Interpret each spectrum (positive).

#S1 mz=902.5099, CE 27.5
major (over 30%): 283.154 [C15H23O5+] 543.368 [C33H51O6+] 335.258 [C21H35O3+] 227.128 [C12H19O4+] 163.112 [C11H15O+] 93.070 [C7H9+] 135.117 [C10H15+] 95.086 [C7H11+] 67.055 [C5H7+] 81.070 [C6H9+] 79.055 [C6H7+] 107.086 [C8H11+] 145.101 [C11H13+] | moderate (10 to 30%): 121.101 [C9H13+] 91.055 [C7H7+] 119.086 [C9H11+] 105.070 [C8H9+] 117.070 [C9H9+] 109.101 [C8H13+] 69.071 [C5H9+] | minor (up to 10%): 181.122 [C11H17O2+] 83.086 [C6H11+]
What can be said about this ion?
Likely formula C45H72O17 ([M+NH4]+, ion C45H76NO17+). Estimated probability 0.94.

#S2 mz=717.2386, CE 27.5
major (over 30%): 477.154 [C27H25O8+] 495.165 [C27H27O9+] 339.050 [C18H11O7+] 153.018 [C7H5O4+] | moderate (10 to 30%): 311.055 [C17H11O6+] 85.029 [C4H5O2+] 365.065 [C20H13O7+] | minor (up to 10%): 127.039 [C6H7O3+] 67.055 [C5H7+] 459.144 [C27H23O7+] 81.034 [C5H5O+] 69.034 [C4H5O+] 513.176 [C27H29O10+] 449.159 [C26H25O7+] 81.071 [C6H9+] 353.065 97.029 [C5H5O2+] 109.029 [C6H5O2+] 91.055 [C7H7+] 327.050 [C17H11O7+] 165.018 [C8H5O4+] 79.055 [C6H7+]
Which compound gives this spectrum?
Likely formula C35H40O16 ([M+H]+, ion C35H41O16+). Estimated probability 0.94.

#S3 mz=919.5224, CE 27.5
major (over 30%): 919.523 [precursor] | minor (up to 10%): 501.230 [C22H38NaO11+] 663.282 [C28H48NaO16+] 405.137 [C15H26NaO11+] 497.308 [C25H46NaO8+] 85.029 [C4H5O2+] 659.362 [C31H56NaO13+] 97.029 [C5H5O2+] 69.034 [C4H5O+] 73.029 [C3H5O2+] 347.095 [C12H20NaO10+] 81.034 [C5H5O+] 757.470 [C38H70NaO13+ (C6H10O5 lost)] 283.151 [C13H24NaO5+] 91.040 [C3H7O3+] 243.084 [C9H16NaO6+] 81.070 [C6H9+] 101.024 [C4H5O3+] 67.055 [C5H7+] 79.055 [C6H7+] 95.086 [C7H11+] 127.039 [C6H7O3+]
What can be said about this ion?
Likely formula C44H80O18 ([M+Na]+, ion C44H80NaO18+). Estimated probability 0.93.

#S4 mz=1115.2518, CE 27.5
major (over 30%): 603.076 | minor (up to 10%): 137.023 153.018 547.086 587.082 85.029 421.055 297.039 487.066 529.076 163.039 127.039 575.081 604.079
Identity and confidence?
Not annotated.

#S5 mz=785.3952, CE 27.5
major (over 30%): 443.279 [C27H39O5+] 461.290 [C27H41O6+] 351.232 [C24H31O2+] 91.055 [C7H7+] 85.029 [C4H5O2+] | moderate (10 to 30%): 81.071 [C6H9+] 67.055 [C5H7+] 61.029 [C2H5O2+] 131.086 [C10H11+] 93.070 [C7H9+] 79.055 [C6H7+] 369.242 [C24H33O3+] 105.070 [C8H9+] 117.070 [C9H9+] 97.029 [C5H5O2+] 91.039 [C3H7O3+] 129.070 [C10H9+] 143.086 [C11H11+] 95.086 [C7H11+] 145.101 [C11H13+] 169.101 [C13H13+] 155.085 [C12H11+]
What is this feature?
The ion is C39H61O16+. Estimated probability 0.99.

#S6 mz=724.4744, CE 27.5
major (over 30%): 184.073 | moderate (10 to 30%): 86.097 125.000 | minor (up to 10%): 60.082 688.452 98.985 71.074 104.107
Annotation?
No confident match or formula.

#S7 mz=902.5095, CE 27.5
major (over 30%): 543.367 [C33H51O6+] 335.258 [C21H35O3+] 283.154 [C15H23O5+] 227.127 [C12H19O4+] 95.086 [C7H11+] 163.112 [C11H15O+] 93.070 [C7H9+] 135.117 [C10H15+] 81.071 [C6H9+] 67.055 [C5H7+] | moderate (10 to 30%): 79.055 [C6H7+] 107.086 [C8H11+] 145.101 [C11H13+] 121.101 [C9H13+] 91.055 [C7H7+] 109.101 [C8H13+] 119.086 [C9H11+] | minor (up to 10%): 105.070 [C8H9+] 69.071 [C5H9+] 117.070 [C9H9+] 261.221 [C18H29O+] 181.122 [C11H17O2+]
Best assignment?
Likely formula C45H72O17 ([M+NH4]+, ion C45H76NO17+). Estimated probability 0.93.

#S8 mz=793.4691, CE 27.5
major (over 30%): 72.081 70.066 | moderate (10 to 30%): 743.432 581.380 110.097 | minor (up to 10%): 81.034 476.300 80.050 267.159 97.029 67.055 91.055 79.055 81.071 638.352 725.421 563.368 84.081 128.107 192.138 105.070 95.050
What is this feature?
Unknown.

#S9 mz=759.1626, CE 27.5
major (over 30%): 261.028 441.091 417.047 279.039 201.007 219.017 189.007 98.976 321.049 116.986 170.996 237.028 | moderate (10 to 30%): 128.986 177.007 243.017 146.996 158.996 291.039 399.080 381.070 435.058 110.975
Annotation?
No annotation.

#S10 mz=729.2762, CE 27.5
major (over 30%): 697.250 [C37H37N4O10+ (CH4O lost)] 204.065 [C11H10NO3+] 458.171 [C26H24N3O5+] 148.076 [C9H10NO+] 611.249 172.039 [C10H6NO2+] 399.158 [C24H21N3O3+•] 416.160 [C24H22N3O4+] 227.118 [C14H15N2O+] 398.149 [C21H22N2O6+•] | moderate (10 to 30%): 269.128 [C16H17N2O2+] 190.050 [C10H8NO3+] 287.139 [C16H19N2O3+] 411.118 [C21H19N2O7+] 120.081 653.262 [C36H37N4O8+ (C2H4O3 lost)] 279.112 [C17H15N2O2+] 365.113 [C20H17N2O5+] 339.136 225.102 271.107 122.060 [C7H8NO+]
Which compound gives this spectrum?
[M+H]+ of C38H40N4O11. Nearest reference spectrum Sao-PxB, C=CC1=C(C)C(=Cc2[nH]c(C3c4[nH]c(Cc5[nH]c(C=O)c(C)c5CCOC(=O)CC(=O)O)c(C)c4C(=O)C3C(=O)OC)c(CCC(=O)O)c2C)NC1=O; the fit is partial, so an isomer is as likely.

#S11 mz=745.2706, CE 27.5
major (over 30%): 243.113 [C14H15N2O2+] 303.133 [C16H19N2O4+] 285.123 [C16H17N2O3+] 204.065 [C11H10NO3+] | moderate (10 to 30%): 172.039 [C10H6NO2+] 198.091 [C13H12NO+] 215.118 [C13H15N2O+] 148.076 [C9H10NO+] | minor (up to 10%): 136.076 [C8H10NO+] 122.060 [C7H8NO+] 339.133 [C19H19N2O4+] 669.254 713.244 [C37H37N4O11+ (CH4O lost)] 226.087 [C14H12NO2+] 257.128 [C15H17N2O2+] 120.081 [C8H10N+] 255.113 [C15H15N2O2+] 187.122 [C12H15N2+] 411.118 [C21H19N2O7+] 301.118 [C16H17N2O4+] 144.044 [C9H6NO+] 212.107 [C14H14NO+]
What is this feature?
Likely formula C38H40N4O12 ([M+H]+, ion C38H41N4O12+). Class: Tetrapyrroles and derivatives. Estimated probability 0.93.
Possible structures (probability): COC(=O)C1C(=O)c2c([nH]c(Cc3[nH]c(C=O)c(C)c3CCOC(=O)CC(=O)O)c2C)C1c1[nH]c(C=C2NC(=O)C(C3CO3)=C2C)c(C)c1CCC(=O)O as [M+H]+ (in silico) (18%); COC(=O)C1C(=O)c2c([nH]c(Cc3[nH]c(C=O)c(C)c3CCOC(=O)CC(=O)O)c2C)C1c1[nH]c(C=C2NC(=O)C(C(O)CO)=C2C)c(C)c1CCC(=O)O as [M+H-H2O]+ (4%); not listed (78%)

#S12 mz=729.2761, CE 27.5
major (over 30%): 697.250 [C37H37N4O10+ (CH4O lost)] 204.066 [C11H10NO3+] 458.171 [C26H24N3O5+] 148.076 [C9H10NO+] 172.039 [C10H6NO2+] 227.118 [C14H15N2O+] 416.160 [C24H22N3O4+] 399.158 [C24H21N3O3+•] 611.249 190.050 [C10H8NO3+] 398.150 [C24H20N3O3+] | moderate (10 to 30%): 269.129 [C16H17N2O2+] 120.081 287.139 [C16H19N2O3+] 411.118 [C21H19N2O7+] 339.135 [C19H19N2O4+] 271.108 [C15H15N2O3+] 279.113 [C17H15N2O2+] 136.076 [C8H10NO+] 225.102 653.261 [C36H37N4O8+ (C2H4O3 lost)] 122.060 [C7H8NO+]
Best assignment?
C38H40N4O11, [M+H]+: Sao-PxB or an isomer (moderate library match). OC(=O)CCc1c(C2c3[nH]c(Cc4[nH]c(C=O)c(C)c4CCOC(=O)CC(=O)O)c(C)c3C(=O)C2C(=O)OC)[nH]c(C=C2NC(=O)C(C=C)=C2C)c1C.

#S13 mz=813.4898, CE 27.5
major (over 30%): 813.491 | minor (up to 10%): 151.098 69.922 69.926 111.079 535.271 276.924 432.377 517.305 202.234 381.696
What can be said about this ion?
Unassigned.

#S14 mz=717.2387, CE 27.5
major (over 30%): 477.154 [C27H25O8+] 495.165 [C27H27O9+] 153.018 [C7H5O4+] 339.050 [C18H11O7+] | moderate (10 to 30%): 85.029 [C4H5O2+] 311.055 [C17H11O6+] 365.066 [C20H13O7+] 69.034 [C4H5O+] 81.070 [C6H9+] 81.034 [C5H5O+] | minor (up to 10%): 70.066 449.160 [C26H25O7+] 67.055 [C5H7+] 127.039 [C6H7O3+] 459.144 [C27H23O7+] 513.174 550.218 105.070 [C8H9+] 79.055 [C6H7+] 109.029 [C6H5O2+] 148.076 353.066 [C19H13O7+]
What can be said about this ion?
Likely formula C35H40O16 ([M+H]+, ion C35H41O16+). Estimated probability 0.94.

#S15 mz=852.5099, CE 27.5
major (over 30%): 291.195 [C18H27O3+] 655.420 [C39H59O8+ (C6H15NO6 lost)] 365.232 [C21H33O5+] | moderate (10 to 30%): 69.071 [C5H9+] 273.185 [C18H25O2+] 67.055 [C5H7+] 223.133 [C13H19O3+] 79.055 [C6H7+] 81.071 [C6H9+] 93.070 [C7H9+] 91.055 [C7H7+] | minor (up to 10%): 105.070 [C8H9+] 125.096 [C8H13O+] 97.029 [C5H5O2+] 69.034 [C4H5O+] 107.086 [C8H11+] 119.086 [C9H11+] 95.086 [C7H11+] 97.102 [C7H13+] 107.050 [C7H7O+] 109.102 [C8H13+] 117.070 [C9H9+]
What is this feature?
Likely formula C45H70O14 ([M+NH4]+, ion C45H74NO14+). Estimated probability 0.92.

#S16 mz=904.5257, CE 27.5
major (over 30%): 545.383 [C33H53O6+] 335.258 [C21H35O3+] 285.169 [C15H25O5+] 81.070 [C6H9+] 67.055 [C5H7+] 81.034 [C5H5O+] 211.133 [C12H19O3+] 79.055 [C6H7+] 93.070 [C7H9+] 95.086 [C7H11+] | moderate (10 to 30%): 91.055 [C7H7+] 193.122 [C12H17O2+] 85.029 [C4H5O2+] 105.070 [C8H9+] 119.086 [C9H11+] 107.086 [C8H11+] 95.050 [C6H7O+] 83.086 [C6H11+] 121.101 [C9H13+] 527.373 [C33H51O5+] 131.086 [C10H11+] 133.101 [C10H13+]
Annotation?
Likely formula C45H74O17 ([M+NH4]+, ion C45H78NO17+). Estimated probability 0.97.

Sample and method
Study organism: Vachellia farnesiana
MS platform: Q Exactive
Dataset: Reference metabolome of Vachellia farnesiana, several tissues, redundant spectra removed
